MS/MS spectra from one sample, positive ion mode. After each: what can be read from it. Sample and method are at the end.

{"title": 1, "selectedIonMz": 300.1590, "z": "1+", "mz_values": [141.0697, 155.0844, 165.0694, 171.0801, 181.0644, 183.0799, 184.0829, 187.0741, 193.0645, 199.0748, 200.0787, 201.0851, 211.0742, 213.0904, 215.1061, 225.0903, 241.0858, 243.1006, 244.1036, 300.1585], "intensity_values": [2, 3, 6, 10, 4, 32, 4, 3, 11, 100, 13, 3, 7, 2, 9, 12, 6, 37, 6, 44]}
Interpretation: Formula C18H21NO3, ion [M+H]+. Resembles Hydrocodone (COc1ccc2c3c1OC1C(=O)CCC4C(C2)N(C)CCC314) but not peak for peak; possibly an isomer. (Morphinans). Observed at 0.8 min.
Peaks:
m/z 165.0694 C13H9+
m/z 171.0801 C12H11O+
m/z 181.0644 C13H9O+
m/z 183.0799 C13H11O+
m/z 187.0741 C12H11O2+
m/z 199.0748 C13H11O2+
m/z 211.0742 C14H11O2+ loss of C4H11NO
m/z 213.0904 C14H13O2+ loss of C4H9NO
m/z 215.1061 C14H15O2+ loss of C4H7NO
m/z 225.0903 C15H13O2+ loss of C3H9NO
m/z 241.0858 C15H13O3+ loss of C3H9N
m/z 243.1006 C15H15O3+ loss of C3H7N
m/z 300.1585 C18H22NO3+ precursor

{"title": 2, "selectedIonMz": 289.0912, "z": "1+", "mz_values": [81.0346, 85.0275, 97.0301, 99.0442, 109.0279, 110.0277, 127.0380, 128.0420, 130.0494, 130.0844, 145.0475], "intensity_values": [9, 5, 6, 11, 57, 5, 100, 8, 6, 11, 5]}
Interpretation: Composition C12H17O8+; not identified further. (p = 1.00). Observed at 0.3 min.
Peaks:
m/z 85.0275 C4H5O2+
m/z 99.0442 C5H7O2+
m/z 109.0279 C6H5O2+
m/z 127.0380 C6H7O3+

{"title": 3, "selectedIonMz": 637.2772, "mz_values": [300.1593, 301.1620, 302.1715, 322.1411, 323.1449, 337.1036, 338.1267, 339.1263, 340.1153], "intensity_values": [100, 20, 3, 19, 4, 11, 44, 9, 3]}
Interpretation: Unassigned. Observed at 1.2 min.

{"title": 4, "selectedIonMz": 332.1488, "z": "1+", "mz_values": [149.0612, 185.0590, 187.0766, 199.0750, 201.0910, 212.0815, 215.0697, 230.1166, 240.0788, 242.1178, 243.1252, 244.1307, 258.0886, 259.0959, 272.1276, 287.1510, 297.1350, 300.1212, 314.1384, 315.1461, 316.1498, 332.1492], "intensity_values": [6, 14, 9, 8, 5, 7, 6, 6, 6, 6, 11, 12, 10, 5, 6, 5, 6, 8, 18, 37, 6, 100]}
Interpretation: Ion C18H22NO5+, likely [M+H]+ of C18H21NO5; structure open. (p = 0.80). Observed at 1.1 min.
Peaks:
m/z 185.0590 C12H9O2+
m/z 199.0750 C13H11O2+
m/z 201.0910 C13H13O2+
m/z 212.0815 C14H12O2+•
m/z 215.0697 C13H11O3+
m/z 230.1166 C14H16NO2+
m/z 240.0788 C15H12O3+•
m/z 242.1178 C15H16NO2+ loss of C3H6O3
m/z 243.1252 C15H17NO2+•
m/z 258.0886 C15H14O4+•
m/z 259.0959 C15H15O4+ loss of C3H7NO
m/z 272.1276 C16H18NO3+ loss of C2H4O2
m/z 287.1510 C17H21NO3+•
m/z 297.1350 C18H19NO3+•
m/z 300.1212 C17H18NO4+ loss of CH4O
m/z 314.1384 C18H20NO4+ loss of H2O
m/z 315.1461 C18H21NO4+•
m/z 332.1492 C18H22NO5+ precursor
Structure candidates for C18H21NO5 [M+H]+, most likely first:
COc1ccc2c3c1OC1C(=O)CCC4(O)C(C2)[N+](C)([O-])CCC314 11%
other 89%

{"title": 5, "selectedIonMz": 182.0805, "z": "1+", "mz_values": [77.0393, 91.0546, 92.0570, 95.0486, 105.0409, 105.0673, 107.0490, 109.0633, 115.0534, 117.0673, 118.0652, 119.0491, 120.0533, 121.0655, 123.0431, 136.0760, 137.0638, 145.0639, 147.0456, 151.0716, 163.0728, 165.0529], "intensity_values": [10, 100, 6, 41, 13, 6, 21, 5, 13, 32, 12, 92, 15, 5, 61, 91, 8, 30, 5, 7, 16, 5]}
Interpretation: C9H11NO3, [M+H]+: Tyrosine or an isomer (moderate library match). NC(Cc1ccc(O)cc1)C(=O)O. Compound class: Organic acids and derivatives / Carboxylic acids and derivatives. Observed at 0.4 min.
Peaks:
m/z 77.0393 C6H5+
m/z 91.0546 C7H7+ loss of C2H5NO3
m/z 95.0486 C6H7O+ loss of C3H5NO2
m/z 107.0490 C7H7O+ loss of C2H5NO2
m/z 118.0652 C8H8N+ loss of CH2O2 + H2O
m/z 119.0491 C8H7O+ loss of CH5NO2
m/z 123.0431 C7H7O2+ loss of C2H5NO
m/z 136.0760 C8H10NO+ loss of CH2O2

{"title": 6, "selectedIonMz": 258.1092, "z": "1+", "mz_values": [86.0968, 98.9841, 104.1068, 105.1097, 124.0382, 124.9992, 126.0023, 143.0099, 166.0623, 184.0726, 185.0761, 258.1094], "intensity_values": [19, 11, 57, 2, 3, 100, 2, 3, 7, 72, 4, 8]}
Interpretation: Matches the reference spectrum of Glycero-3-phosphocholine. Formula C8H20NO6P, ion [M+H]+, structure C[N+](C)(C)CCOP(=O)([O-])OCC(O)CO. (Lipids and lipid-like molecules / Glycerophospholipids). Observed at 0.3 min.
Peaks:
m/z 86.0968 C5H12N+
m/z 98.9841 H4O4P+
m/z 104.1068 C5H14NO+ choline
m/z 124.9992 C2H6O4P+
m/z 166.0623 C5H13NO3P+ from *P(=O)([O-])OCC[N+](C)(C)C
m/z 184.0726 C5H15NO4P+ phosphocholine head group
m/z 258.1094 C8H21NO6P+ precursor

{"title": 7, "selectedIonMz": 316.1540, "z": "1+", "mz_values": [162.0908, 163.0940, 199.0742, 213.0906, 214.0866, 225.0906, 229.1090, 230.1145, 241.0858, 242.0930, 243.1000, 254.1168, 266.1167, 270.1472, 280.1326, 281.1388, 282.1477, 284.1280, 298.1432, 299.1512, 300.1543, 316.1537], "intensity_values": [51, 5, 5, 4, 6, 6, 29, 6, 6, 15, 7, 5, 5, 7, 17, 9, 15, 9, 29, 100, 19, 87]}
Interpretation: Composition C18H22NO4+; not identified further. (p = 1.00). Observed at 1.1 min.
Peaks:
m/z 162.0908 C10H12NO+
m/z 199.0742 C13H11O2+
m/z 213.0906 C14H13O2+
m/z 214.0866 C13H12NO2+
m/z 225.0906 C15H13O2+ loss of C3H9NO2
m/z 229.1090 C14H15NO2+•
m/z 241.0858 C15H13O3+ loss of C3H9NO
m/z 242.0930 C15H14O3+•
m/z 243.1000 C15H15O3+ loss of C3H7NO
m/z 254.1168 C16H16NO2+ loss of C2H6O2
m/z 266.1167 C17H16NO2+ loss of CH6O2
m/z 270.1472 C17H20NO2+ loss of CH2O2
m/z 280.1326 C18H18NO2+ loss of 2 H2O
m/z 284.1280 C17H18NO3+ loss of CH4O
m/z 298.1432 C18H20NO3+ loss of H2O
m/z 299.1512 C18H21NO3+•
m/z 316.1537 C18H22NO4+ precursor

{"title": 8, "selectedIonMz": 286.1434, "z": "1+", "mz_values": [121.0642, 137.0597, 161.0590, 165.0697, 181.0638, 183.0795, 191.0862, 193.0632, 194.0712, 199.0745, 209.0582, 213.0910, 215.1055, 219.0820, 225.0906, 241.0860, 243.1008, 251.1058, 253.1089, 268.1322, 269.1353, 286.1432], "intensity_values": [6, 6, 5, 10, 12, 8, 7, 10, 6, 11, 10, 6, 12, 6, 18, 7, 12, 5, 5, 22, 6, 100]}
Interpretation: Formula C17H19NO3, ion [M+H]+. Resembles Norcodeine (COc1ccc2c3c1OC1C(O)C=CC4C(C2)NCCC341) but not peak for peak; possibly an isomer. (Morphinans). Observed at 1.1 min.
Peaks:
m/z 121.0642 C8H9O+
m/z 137.0597 C8H9O2+
m/z 161.0590 C10H9O2+
m/z 165.0697 C13H9+
m/z 181.0638 C13H9O+
m/z 183.0795 C13H11O+
m/z 193.0632 C14H9O+ loss of C3H11NO2
m/z 194.0712 C14H10O+•
m/z 199.0745 C13H11O2+ loss of C4H9NO
m/z 209.0582 C14H9O2+ loss of C3H11NO
m/z 213.0910 C14H13O2+ loss of C3H7NO
m/z 215.1055 C14H15O2+ loss of C3H5NO
m/z 225.0906 C15H13O2+ loss of C2H7NO
m/z 243.1008 C15H15O3+ loss of C2H5N
m/z 251.1058 C17H15O2+ loss of H2O + NH3
m/z 253.1089 C16H15NO2+•
m/z 268.1322 C17H18NO2+ loss of H2O
m/z 286.1432 C17H20NO3+ precursor

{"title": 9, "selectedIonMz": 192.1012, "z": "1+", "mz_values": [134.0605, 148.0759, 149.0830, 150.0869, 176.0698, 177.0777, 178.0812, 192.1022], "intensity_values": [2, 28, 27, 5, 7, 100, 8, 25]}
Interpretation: Composition C11H14NO2+; not identified further. (p = 0.99). Observed at 0.5 min.
Peaks:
m/z 148.0759 C9H10NO+ loss of C2H4O
m/z 149.0830 C9H11NO+•
m/z 176.0698 C10H10NO2+ loss of CH4
m/z 177.0777 C10H11NO2+•
m/z 192.1022 C11H14NO2+ precursor

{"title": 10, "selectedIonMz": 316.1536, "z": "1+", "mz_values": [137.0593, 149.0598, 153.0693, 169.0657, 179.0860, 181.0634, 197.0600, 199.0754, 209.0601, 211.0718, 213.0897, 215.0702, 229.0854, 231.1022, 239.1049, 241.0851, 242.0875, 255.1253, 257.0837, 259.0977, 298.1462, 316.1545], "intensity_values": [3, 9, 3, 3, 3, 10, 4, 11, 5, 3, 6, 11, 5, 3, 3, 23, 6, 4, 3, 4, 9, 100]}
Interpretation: Ion C18H22NO4+, likely [M+H]+ of C18H21NO4; structure open. (p = 0.91). Observed at 0.6 min.
Peaks:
m/z 137.0593 C8H9O2+
m/z 149.0598 C9H9O2+
m/z 153.0693 C12H9+
m/z 179.0860 C14H11+
m/z 181.0634 C13H9O+
m/z 197.0600 C13H9O2+
m/z 199.0754 C13H11O2+
m/z 213.0897 C14H13O2+
m/z 215.0702 C13H11O3+
m/z 229.0854 C14H13O3+ loss of C4H9NO
m/z 231.1022 C14H15O3+ loss of C4H7NO
m/z 239.1049 C16H15O2+ loss of C2H7NO2
m/z 241.0851 C15H13O3+ loss of C3H9NO
m/z 255.1253 C16H17NO2+•
m/z 316.1545 C18H22NO4+ precursor
Structure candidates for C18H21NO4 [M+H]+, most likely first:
COc1cc(O)c2c3c1OC1C(O)C=CC4C(C2)N(C)CCC341 10%
Cephalotaxine, COC1=CC23CCCN2CCc2cc4c(cc2C3C1O)OCO4 7%
COc1c(O)cc2c3c1OC1C(=O)CCC4C(C2)N(C)CCC314 5%
COc1cc2c3c(c1O)OC1C(O)C=CC4C(C2)N(C)CCC341 5%
COc1ccc2c(c1O)C13CCN(C)C(C2)C1CC(=O)C(=O)C3 4%
other 69%

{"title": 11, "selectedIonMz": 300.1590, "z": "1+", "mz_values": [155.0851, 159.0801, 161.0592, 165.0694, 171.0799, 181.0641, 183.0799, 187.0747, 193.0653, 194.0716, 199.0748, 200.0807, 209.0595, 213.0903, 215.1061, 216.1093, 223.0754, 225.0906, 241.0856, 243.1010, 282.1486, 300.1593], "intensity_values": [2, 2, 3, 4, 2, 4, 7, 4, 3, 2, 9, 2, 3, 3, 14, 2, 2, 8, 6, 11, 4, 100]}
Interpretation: Putatively Codeine (C18H21NO3, [M+H]+): COc1ccc2c3c1OC1C(O)C=CC4C(C2)N(C)CCC341. Class: Morphinans. Observed at 1.2 min.
Peaks:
m/z 155.0851 C12H11+
m/z 159.0801 C11H11O+
m/z 161.0592 C10H9O2+
m/z 165.0694 C13H9+
m/z 171.0799 C12H11O+
m/z 181.0641 C13H9O+
m/z 183.0799 C13H11O+
m/z 187.0747 C12H11O2+
m/z 194.0716 C14H10O+•
m/z 199.0748 C13H11O2+
m/z 213.0903 C14H13O2+ loss of C4H9NO
m/z 215.1061 C14H15O2+ loss of C4H7NO
m/z 223.0754 C15H11O2+ loss of C3H11NO
m/z 225.0906 C15H13O2+ loss of C3H9NO
m/z 241.0856 C15H13O3+ loss of C3H9N
m/z 243.1010 C15H15O3+ loss of C3H7N
m/z 282.1486 C18H20NO2+ loss of H2O
m/z 300.1593 C18H22NO3+ precursor

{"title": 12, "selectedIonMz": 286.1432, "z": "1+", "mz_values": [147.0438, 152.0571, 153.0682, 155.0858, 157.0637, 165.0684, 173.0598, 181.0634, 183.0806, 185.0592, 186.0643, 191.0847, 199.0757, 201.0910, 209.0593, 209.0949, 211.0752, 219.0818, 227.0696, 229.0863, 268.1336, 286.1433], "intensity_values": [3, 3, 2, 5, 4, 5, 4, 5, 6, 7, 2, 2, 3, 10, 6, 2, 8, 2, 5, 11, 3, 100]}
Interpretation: Ion C17H20NO3+, likely [M+H]+ of C17H19NO3; structure open. Likely class: Morphinans. (p = 0.99). Observed at 0.5 min.
Peaks:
m/z 147.0438 C9H7O2+
m/z 155.0858 C12H11+
m/z 157.0637 C11H9O+
m/z 173.0598 C11H9O2+
m/z 181.0634 C13H9O+
m/z 183.0806 C13H11O+
m/z 185.0592 C12H9O2+
m/z 191.0847 C15H11+ loss of C2H9NO3
m/z 199.0757 C13H11O2+ loss of C4H9NO
m/z 201.0910 C13H13O2+ loss of C4H7NO
m/z 209.0593 C14H9O2+ loss of C3H11NO
m/z 209.0949 C15H13O+ loss of C2H7NO2
m/z 211.0752 C14H11O2+ loss of C3H9NO
m/z 227.0696 C14H11O3+ loss of C3H9N
m/z 229.0863 C14H13O3+ loss of C3H7N
m/z 268.1336 C17H18NO2+ loss of H2O
m/z 286.1433 C17H20NO3+ precursor
Structure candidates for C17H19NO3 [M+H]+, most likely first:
CN1CCC23C4C5=CC1C2C=CC(O)C3OC4=C(O)C=C5 30%
CC1C2C=CC(O)C3Oc4c(O)ccc5c4C23CC5N1C 9%
other 61%

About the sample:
Source given for the study: food metagenome
MS platform: maXis
Food type: Poppy_seeds
Extract: ethanol
Method: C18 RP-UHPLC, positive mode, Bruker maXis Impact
Setting: food
Material: poppy seeds
Title: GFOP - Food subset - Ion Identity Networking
